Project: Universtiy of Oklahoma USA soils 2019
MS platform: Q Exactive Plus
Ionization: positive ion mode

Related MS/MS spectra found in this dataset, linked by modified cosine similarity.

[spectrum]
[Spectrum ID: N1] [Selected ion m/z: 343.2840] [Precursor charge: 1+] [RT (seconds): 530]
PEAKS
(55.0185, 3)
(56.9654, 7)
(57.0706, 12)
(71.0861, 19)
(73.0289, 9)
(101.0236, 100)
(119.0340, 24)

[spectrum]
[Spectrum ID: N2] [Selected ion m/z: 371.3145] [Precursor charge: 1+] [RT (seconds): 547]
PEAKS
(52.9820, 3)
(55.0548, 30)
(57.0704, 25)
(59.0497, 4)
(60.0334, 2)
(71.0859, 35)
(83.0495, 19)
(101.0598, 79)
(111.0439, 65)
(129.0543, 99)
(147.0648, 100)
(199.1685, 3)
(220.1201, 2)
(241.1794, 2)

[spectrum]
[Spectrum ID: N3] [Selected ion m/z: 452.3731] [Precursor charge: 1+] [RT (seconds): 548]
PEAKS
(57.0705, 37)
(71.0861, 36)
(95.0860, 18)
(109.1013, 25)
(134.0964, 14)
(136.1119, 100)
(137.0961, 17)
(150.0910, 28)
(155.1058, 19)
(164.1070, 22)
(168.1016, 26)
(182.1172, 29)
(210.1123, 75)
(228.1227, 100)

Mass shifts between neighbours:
N1 to N2: +28.0305, +C2H4
N2 to N3: +81.0586, +C5H7N

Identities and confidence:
N2: [M+H]+ of Di(2-ethylhexyl) adipate (C22H42O4); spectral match. CCCCC(CC)COC(=O)CCCCC(=O)OCC(CC)CCCC
N1: Ion C20H39O4+, likely [M+H]+ of C20H38O4; structure open. Confidence 0.97.
N3: Best ion formula, uncertain: C27H50NO4+.
